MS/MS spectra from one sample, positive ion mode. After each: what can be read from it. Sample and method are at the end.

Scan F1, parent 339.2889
{"peaks": [[55.0546,15,"C4H7+"],[57.0338,13,"C3H5O+"],[57.0702,14,"C4H9+"],[67.0544,16,"C5H7+"],[69.0700,33,"C5H9+"],[71.0856,9,"C5H11+"],[79.0543,4,"C6H7+"],[81.0699,23,"C6H9+"],[83.0855,32,"C6H11+"],[85.1012,5,"C6H13+"],[93.0699,9,"C7H9+"],[95.0856,28,"C7H11+"],[97.0649,5,"C6H9O+"],[97.1012,22,"C7H13+"],[107.0856,8,"C8H11+"],[109.1012,16,"C8H13+"],[111.0804,5,"C7H11O+"],[111.1168,8,"C8H15+"],[121.1012,16,"C9H13+"],[123.1169,6,"C9H15+"],[135.1169,13,"C10H15+"],[139.1118,3,"C9H15O+"],[149.1326,7,"C11H17+"],[163.1482,3,"C12H19+"],[247.2422,6,"C18H31+ (C3H8O3 lost)"],[265.2528,8,"C18H33O+ (C3H6O2 lost)"],[298.2733,3],[339.2893,100,"precursor"]]}
Interpretation: Composition C21H39O3+; not identified further. Likely class: Glycerolipids. Confidence 1.00. RT = 6.4 min

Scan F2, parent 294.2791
{"peaks": [[55.0545,7,"C4H7+"],[56.0498,7,"C3H6N+"],[57.0702,7,"C4H9+"],[67.0543,11,"C5H7+"],[68.0496,6,"C4H6N+"],[69.0700,17,"C5H9+"],[71.0856,5,"C5H11+"],[79.0542,8,"C6H7+"],[81.0699,19,"C6H9+"],[83.0855,11,"C6H11+"],[86.0600,71,"C4H8NO+"],[91.0542,6,"C7H7+"],[93.0699,8,"C7H9+"],[95.0855,23,"C7H11+"],[97.1012,9,"C7H13+"],[105.0699,8,"C8H9+"],[107.0855,8,"C8H11+"],[109.1012,13,"C8H13+"],[119.0855,6,"C9H11+"],[121.1012,6,"C9H13+"],[133.1012,9,"C10H13+"],[135.1168,5,"C10H15+"],[147.1167,7,"C11H15+"],[151.1118,5,"C10H15O+"],[264.2686,10,"C18H34N+ (CH2O lost)"],[276.2684,8,"C19H34N+ (H2O lost)"],[277.2163,10],[294.2789,100,"precursor"]]}
Interpretation: Composition C19H36NO+; not identified further. Confidence 0.99. RT = 6.1 min

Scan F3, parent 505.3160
{"peaks": [[81.0699,9,"C6H9+"],[85.0648,17,"C5H9O+"],[95.0855,8,"C7H11+"],[107.0855,14,"C8H11+"],[113.0597,12,"C6H9O2+"],[143.0855,14,"C11H11+"],[145.1011,6,"C11H13+"],[157.1011,7,"C12H13+"],[161.0961,27,"C11H13O+"],[171.1168,13,"C13H15+"],[173.0961,24,"C12H13O+"],[185.1324,10,"C14H17+"],[187.1118,9,"C13H15O+"],[191.1066,71,"C12H15O2+"],[203.1066,14,"C13H15O2+"],[211.1118,7,"C15H15O+"],[223.1481,7,"C17H19+"],[225.1636,50,"C17H21+"],[229.1222,10,"C15H17O2+"],[249.1637,29,"C19H21+"],[267.1743,54,"C19H23O+"],[268.1782,6],[285.1848,100,"C19H25O2+"],[286.1889,12],[345.2059,12,"C21H29O4+"],[429.2628,13,"C26H37O5+ (C3H8O2 lost)"],[487.3053,33,"C29H43O6+ (H2O lost)"],[505.3161,10,"precursor"]]}
Interpretation: Composition C29H45O7+; not identified further. Confidence 0.99. RT = 6.1 min

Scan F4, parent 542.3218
{"peaks": [[55.0546,2],[57.0339,2],[67.0544,6,"C5H7+"],[69.0700,6,"C5H9+"],[71.0731,2],[79.0544,2],[81.0699,9,"C6H9+"],[83.0855,4,"C6H11+"],[86.0964,34,"C5H12N+"],[93.0699,3],[95.0856,7,"C7H11+"],[97.1013,3],[104.1071,3],[107.0857,2],[109.1012,5,"C8H13+"],[121.1012,2],[123.1168,3],[133.1014,2],[146.9818,100,"C2H5NaO4P+"],[188.0082,3],[305.2455,2],[337.2737,30,"C21H37O3+"],[338.2772,3],[359.2557,6,"C21H36NaO3+"],[458.2304,2],[483.2481,58,"C23H41NaO7P+ (C3H9N lost)"],[484.2517,8],[542.3201,39,"precursor"]]}
Interpretation: Ion C26H50NNaO7P+, likely [M+Na]+ of C26H50NO7P; structure open. Likely class: Glycerophospholipids. Confidence 0.97. RT = 6.1 min

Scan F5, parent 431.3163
{"peaks": [[85.0648,7],[95.0856,3,"C7H11+"],[107.0856,6,"C8H11+"],[109.1013,8,"C8H13+"],[113.0598,7],[119.0856,6,"C9H11+"],[121.1013,9,"C9H13+"],[133.1013,5,"C10H13+"],[145.1013,5,"C11H13+"],[147.1170,8,"C11H15+"],[157.1013,13,"C12H13+"],[159.1170,7,"C12H15+"],[161.1325,3,"C12H17+"],[170.1177,3],[171.1169,4,"C13H15+"],[175.1120,5,"C12H15O+"],[182.1178,3],[197.1328,4,"C15H17+"],[214.1076,10],[253.1953,46,"C19H25+"],[254.1987,6],[271.2059,100,"C19H27O+"],[272.2093,13],[355.2628,10],[412.2859,8],[413.3051,40],[414.3086,8],[431.3149,19,"precursor"]]}
Interpretation: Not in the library, but it fragments like diosgenin (CC1CCC2(OC1)OC1CC3C4CC=C5CC(O)CCC5(C)C4CCC3(C)C1C2C) offset by +15.9949 = +O. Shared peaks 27, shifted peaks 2. Formula C27H42O4, [M+H]+. The formula is firmer than the structure. RT = 6.3 min

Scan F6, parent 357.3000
{"peaks": [[55.0546,21,"C4H7+"],[57.0702,31,"C4H9+"],[67.0544,38,"C5H7+"],[69.0700,57,"C5H9+"],[71.0856,23,"C5H11+"],[79.0542,13,"C6H7+"],[81.0699,61,"C6H9+"],[83.0855,65,"C6H11+"],[85.1012,15,"C6H13+"],[93.0700,26,"C7H9+"],[95.0856,77,"C7H11+"],[97.0649,20,"C6H9O+"],[97.1012,53,"C7H13+"],[107.0856,35,"C8H11+"],[109.1012,49,"C8H13+"],[111.1168,21,"C8H15+"],[121.1012,94,"C9H13+"],[123.1169,21,"C9H15+"],[135.1169,75,"C10H15+"],[149.1326,37,"C11H17+"],[163.1481,19,"C12H19+"],[191.1068,25],[247.2421,82,"C18H31+"],[265.2527,100,"C18H33O+ (C3H8O3 lost)"],[266.2562,13],[316.0451,13],[339.2892,85,"C21H39O3+ (H2O lost)"],[357.2997,13,"precursor"]]}
Interpretation: Lipid MG 18:1 (C21H40O4, [M+H]+), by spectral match. Double-bond position and branching are not determined. Belongs to monoacylglycerol. RT = 6.4 min

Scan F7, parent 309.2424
{"peaks": [[67.0544,76,"C5H7+"],[69.0700,45,"C5H9+"],[79.0542,38,"C6H7+"],[81.0699,100,"C6H9+"],[83.0856,33,"C6H11+"],[91.0542,36,"C7H7+"],[93.0699,97,"C7H9+"],[95.0856,74,"C7H11+"],[105.0699,54,"C8H9+"],[107.0855,60,"C8H11+"],[109.0649,27,"C7H9O+"],[109.1012,45,"C8H13+"],[119.0855,55,"C9H11+"],[121.1013,64,"C9H13+"],[133.1012,68,"C10H13+"],[135.0804,37,"C9H11O+"],[135.1168,40,"C10H15+"],[147.1170,54,"C11H15+"],[161.1324,36,"C12H17+"],[171.1169,28],[175.1119,28],[175.1480,40,"C13H19+"],[217.1952,83,"C16H25+ (C3H8O3 lost)"],[241.1950,38,"C18H25+ (CH8O3 lost)"],[259.2056,53,"C18H27O+ (CH6O2 lost)"],[277.2163,29,"C18H29O2+ (CH4O lost)"],[291.1955,29],[291.2320,54,"C19H31O2+ (H2O lost)"]]}
Interpretation: Composition C19H33O3+; not identified further. Confidence 1.00. RT = 6.1 min

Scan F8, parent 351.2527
{"peaks": [[55.0546,7,"C4H7+"],[67.0544,19,"C5H7+"],[69.0700,9,"C5H9+"],[71.0856,46,"C5H11+"],[79.0543,16,"C6H7+"],[81.0699,34,"C6H9+"],[83.0856,9,"C6H11+"],[91.0543,12,"C7H7+"],[93.0699,33,"C7H9+"],[95.0856,24,"C7H11+"],[99.0805,40,"C6H11O+"],[105.0700,11,"C8H9+"],[107.0856,23,"C8H11+"],[109.1012,10,"C8H13+"],[111.0805,8,"C7H11O+"],[119.0856,13,"C9H11+"],[121.1012,24,"C9H13+"],[133.1012,12,"C10H13+"],[135.1169,34,"C10H15+"],[137.0962,11,"C9H13O+"],[147.1169,7,"C11H15+"],[149.1325,13,"C11H17+"],[151.1118,17,"C10H15O+"],[161.1323,14,"C12H17+"],[179.1431,100,"C12H19O+"],[180.1465,7],[277.2162,39,"C18H29O2+ (C3H6O2 lost)"],[351.2528,46,"precursor"]]}
Interpretation: Composition C21H35O4+; not identified further. Confidence 1.00. RT = 6.2 min

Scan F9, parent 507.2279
{"peaks": [[79.0543,1],[91.0541,3],[105.0335,45,"C7H5O+ benzoyl"],[106.0368,2],[117.0699,21,"C9H9+"],[118.0733,1],[122.0600,7,"C7H8NO+"],[134.0965,6,"C9H12N+"],[195.0029,1],[224.1070,18,"C15H14NO+"],[225.1105,2],[236.1495,2],[238.1226,100,"C16H16NO+"],[239.1263,9],[252.1019,4,"C16H14NO2+"],[256.1331,26,"C16H18NO2+"],[257.1364,2],[287.2003,1]]}
Interpretation: Neutral formula C32H30N2O4 ([M+H]+); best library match Asperphenamate, SMILES c1ccccc1CC(NC(=O)c1ccccc1)C(=O)OCC(Cc1ccccc1)NC(=O)c1ccccc1. RT = 6.4 min

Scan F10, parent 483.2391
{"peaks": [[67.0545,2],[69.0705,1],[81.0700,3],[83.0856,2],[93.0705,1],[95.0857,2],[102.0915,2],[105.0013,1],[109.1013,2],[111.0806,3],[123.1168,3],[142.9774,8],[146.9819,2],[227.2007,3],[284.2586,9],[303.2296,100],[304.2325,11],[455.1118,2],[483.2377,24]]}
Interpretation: Unassigned. RT = 6.2 min

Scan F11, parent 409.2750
{"peaks": [[81.0699,2],[93.0700,2],[95.0856,3],[107.0856,3],[109.1012,2],[119.0856,2],[133.1015,2],[135.1169,3],[147.0806,2],[157.1011,3],[163.1481,2],[171.1169,3],[185.1326,9,"C14H17+"],[197.1327,2],[211.1482,2],[213.1275,9,"C15H17O+"],[255.1746,4],[267.1749,2],[281.1354,2],[307.2055,2],[321.1691,3],[321.2575,25,"C24H33+ (C3H4O3 lost)"],[322.2610,4],[349.2525,100,"C25H33O+ (C2H4O2 lost)"],[350.2559,17],[367.2625,3],[391.2603,2],[409.2726,18,"precursor"]]}
Interpretation: Composition C27H37O3+; not identified further. Confidence 0.96. RT = 6.3 min

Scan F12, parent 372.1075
{"peaks": [[57.0695,2],[67.0537,3],[69.0698,2],[71.0849,2],[81.0699,4,"C6H9+"],[95.0855,4,"C7H11+"],[97.1011,1],[101.0597,4,"C5H9O2+"],[107.0855,1],[109.1013,2],[111.0440,3,"C6H7O2+"],[121.1014,1],[123.1168,1],[125.0963,2],[129.0546,6,"C6H9O3+"],[147.0651,8,"C6H11O4+"],[256.0605,1],[279.2320,1],[284.0554,8,"C15H10NO5+ (C4H8O2 lost)"],[298.1064,2],[308.0909,2],[326.1018,11,"C18H16NO5+ (CH2O2 lost)"],[341.0892,8],[344.1125,83,"C18H18NO6+ (CO lost)"],[345.1159,10],[353.0941,2],[356.2120,1],[372.1076,100,"precursor"]]}
Interpretation: Ion C19H18NO7+, likely [M+H]+ of C19H17NO7; structure open. Confidence 0.91. RT = 6.1 min.
Chance of each structure for C19H17NO7 [M+H]+: CCCCc1cc2c(c(O)c1OC)C(=O)c1[nH]c(C(=O)O)cc(=O)c1C2=O (in silico) 11%; something else 89%

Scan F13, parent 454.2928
{"peaks": [[57.0338,2],[57.0702,7,"C4H9+"],[62.0603,21,"C2H8NO+"],[67.0544,2],[69.0700,2],[71.0856,8,"C5H11+"],[81.0700,4],[83.0855,3],[85.1012,5,"C6H13+"],[95.0491,1],[95.0856,6,"C7H11+"],[97.1011,2],[109.1013,4],[111.0804,5,"C7H11O+"],[123.1170,2],[142.0265,1],[155.0104,6,"C3H8O5P+"],[175.1233,1],[198.0529,1],[216.0630,3],[239.2366,2],[282.2791,9,"C18H36NO+"],[303.2296,10],[313.2737,100,"C19H37O3+"],[314.2770,12],[393.2399,5,"C19H38O6P+ (C2H7NO lost)"],[436.2820,4],[454.2974,2,"precursor"]]}
Interpretation: Level 3: LPE 16:0 | C21H44NO7P | [M+H]+. The spectrum gives chain length, not branching or attachment site. RT = 6.4 min

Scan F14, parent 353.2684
{"peaks": [[67.0543,46,"C5H7+"],[79.0542,19,"C6H7+"],[81.0699,69,"C6H9+"],[93.0699,36,"C7H9+"],[95.0855,66,"C7H11+"],[107.0855,34,"C8H11+"],[109.1012,33,"C8H13+"],[119.0855,13,"C9H11+"],[121.1012,37,"C9H13+"],[123.1168,20,"C9H15+"],[131.0856,18,"C10H11+"],[133.1013,13,"C10H13+"],[135.1169,34,"C10H15+"],[137.1325,14,"C10H17+"],[145.1012,16,"C11H13+"],[147.1169,16,"C11H15+"],[149.1325,32,"C11H17+"],[159.1169,19,"C12H15+"],[161.1324,16,"C12H17+"],[163.1481,26,"C12H19+"],[165.0546,15,"C9H9O3+"],[173.1325,24,"C13H17+"],[187.1482,15,"C14H19+"],[215.0105,13],[243.2107,44,"C18H27+"],[261.2213,100,"C18H29O+ (C3H8O3 lost)"],[262.2248,13],[335.2576,13,"C21H35O3+ (H2O lost)"]]}
Interpretation: Lipid MG 18:3 (C21H36O4, [M+H]+); chains and positions are not fixed. Confidence 0.93. RT = 6.1 min

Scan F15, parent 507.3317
{"peaks": [[85.0648,13,"C5H9O+"],[95.0855,5,"C7H11+"],[113.0597,9,"C6H9O2+"],[121.1012,6,"C9H13+"],[145.1011,14,"C11H13+"],[147.1168,16,"C11H15+"],[159.1167,6,"C12H15+"],[161.1324,4,"C12H17+"],[173.1325,14,"C13H17+"],[187.1481,5,"C14H19+"],[195.1168,5,"C15H15+"],[209.1326,5,"C16H17+"],[227.1794,6,"C17H23+"],[231.1380,6,"C15H19O2+"],[251.1795,20,"C19H23+"],[269.1900,30,"C19H25O+"],[287.2005,100,"C19H27O2+"],[288.2039,12],[317.2472,5,"C21H33O2+"],[329.2109,39,"C21H29O3+"],[330.2144,5],[347.2215,53,"C21H31O4+"],[348.2247,7],[429.2999,6,"C27H41O4+ (C2H6O3 lost)"],[431.2790,9,"C26H39O5+ (C3H8O2 lost)"],[489.3208,28,"C29H45O6+ (H2O lost)"],[490.3252,5],[507.3330,10,"precursor"]]}
Interpretation: Composition C29H47O7+; not identified further. Confidence 1.00. RT = 6.1 min

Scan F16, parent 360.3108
{"peaks": [[56.0498,4,"C3H6N+"],[57.0702,4,"C4H9+"],[60.0447,100,"C2H6NO+"],[67.0544,3,"C5H7+"],[69.0700,4,"C5H9+"],[71.0856,3,"C5H11+"],[74.0601,9,"C3H8NO+"],[81.0699,5,"C6H9+"],[82.0652,3,"C5H8N+"],[83.0855,5,"C6H11+"],[86.0600,3,"C4H8NO+"],[93.0699,2,"C7H9+"],[95.0856,6,"C7H11+"],[97.1012,4,"C7H13+"],[102.0550,31,"C4H8NO2+"],[109.1012,3,"C8H13+"],[121.1011,2,"C9H13+"],[264.2687,29,"C18H34N+ (C2H8O4 lost)"],[265.2521,6,"C18H33O+ (C2H9NO3 lost)"],[265.2734,3],[282.2791,32,"C18H36NO+ (C2H6O3 lost)"],[283.2841,4],[300.2895,25,"C18H38NO2+ (C2H4O2 lost)"],[301.2926,3],[324.2897,9,"C20H38NO2+ (2 H2O lost)"],[342.3000,19,"C20H40NO3+ (H2O lost)"],[343.3041,3],[360.3106,80,"precursor"]]}
Interpretation: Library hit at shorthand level: Cer 20:0;O3 | C20H41NO4 | [M+H]+. Compound class: ceramide. RT = 6.2 min

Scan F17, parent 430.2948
{"peaks": [[81.0699,6,"C6H9+"],[85.0647,8],[95.0855,8,"C7H11+"],[105.0699,7,"C8H9+"],[107.0855,8,"C8H11+"],[109.1012,9,"C8H13+"],[119.0855,33,"C9H11+"],[121.1011,8,"C9H13+"],[133.1012,7],[145.1011,8,"C11H13+"],[147.1170,6,"C11H15+"],[161.1324,12,"C12H17+"],[170.1175,28,"C9H16NO2+"],[182.1175,25,"C10H16NO2+"],[213.1640,7,"C16H21+"],[214.1073,100,"C10H16NO4+"],[225.1641,7,"C17H21+"],[253.1950,8],[269.1899,11],[271.2057,16],[287.2005,9],[316.2269,8,"C20H30NO2+"],[340.2270,12,"C22H30NO2+ (C4H10O2 lost)"],[358.2374,11,"C22H32NO3+ (C4H8O lost)"],[394.2737,19,"C26H36NO2+ (2 H2O lost)"],[412.2846,88,"C26H38NO3+ (H2O lost)"],[413.2892,17],[430.2968,17,"precursor"]]}
Interpretation: Level 3: C26H39NO4 | [M+H]+ | CCC(C)c1c(O)c(C(=O)C2C3C(C)CC(C)CC3C=CC2C2(C)OC2C)c(O)n1C or isomer. RT = 6.1 min

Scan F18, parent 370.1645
{"peaks": [[55.0546,3,"C4H7+"],[69.0700,3,"C5H9+"],[81.0699,4,"C6H9+"],[93.0700,7,"C7H9+"],[95.0856,5,"C7H11+"],[107.0857,4,"C8H11+"],[121.0649,14,"C8H9O+"],[121.1012,3,"C9H13+"],[125.0963,3,"C8H13O+"],[129.0547,3,"C6H9O3+"],[147.0654,4,"C6H11O4+"],[179.1431,5,"C12H19O+"],[257.0677,4],[258.0759,3,"C14H12NO4+"],[270.0763,8,"C15H12NO4+"],[272.0919,36,"C15H14NO4+ (C6H10O lost)"],[273.0965,4],[277.2164,3],[284.0920,3,"C16H14NO4+ (C5H10O lost)"],[285.0643,4],[285.0999,5,"C16H15NO4+•"],[286.0714,20,"C15H12NO5+ (C6H12 lost)"],[300.0869,13,"C16H14NO5+ (C5H10 lost)"],[313.0692,5],[342.1702,11,"C20H24NO4+ (CO lost)"],[351.2577,6],[353.1381,10,"C21H21O5+ (NH3 lost)"],[370.1655,100,"precursor"]]}
Interpretation: Ion formula probably C21H24NO5+. Confidence 0.85. RT = 6.2 min

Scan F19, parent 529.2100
{"peaks": [[105.0335,5,"C7H5O+ benzoyl"],[117.0699,7,"C9H9+"],[122.0600,3,"C7H8NO+"],[142.0628,1],[238.1226,23,"C16H16NO+"],[239.1261,2],[260.1047,15,"C16H15NNaO+"],[261.1073,1],[292.0944,100,"C16H15NNaO3+"],[293.0976,9],[441.2608,1],[529.2098,53,"precursor"]]}
Interpretation: C32H30N2O4, seen as [M+Na]+. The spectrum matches Asperphenamate, O=C(NC(COC(=O)C(Cc1ccccc1)NC(=O)c1ccccc1)Cc1ccccc1)c1ccccc1 (MSI level 2). Class: Organic acids and derivatives > Carboxylic acids and derivatives. RT = 6.4 min

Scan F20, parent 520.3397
{"peaks": [[60.0810,4],[86.0600,1],[86.0964,13,"C5H12N+"],[104.1070,51,"C5H14NO+"],[105.1102,1],[124.9998,4,"C2H6O4P+"],[146.9818,1],[177.0884,1],[184.0733,100,"C5H15NO4P+"],[185.0768,3],[337.2739,2],[502.3294,4,"C26H49NO6P+ (H2O lost)"],[520.3394,16,"precursor"]]}
Interpretation: Fragments are those of a lysophosphatidylcholine. Mass fits LPC 18:2, C26H50NO7P, as [M+H]+. The chain is known only by its carbons and double bonds. RT = 6.3 min

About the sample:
Sample origin: Alternaria
Mass spectrometer: Q Exactive
Method: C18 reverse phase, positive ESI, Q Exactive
Time: 3 weeks
Material: fungal culture extract
Extract: ethyl acetate
Dataset: Chemical and Genetic Fungal Diversity
Keywords: LCMS, ALTERNARIA
Repository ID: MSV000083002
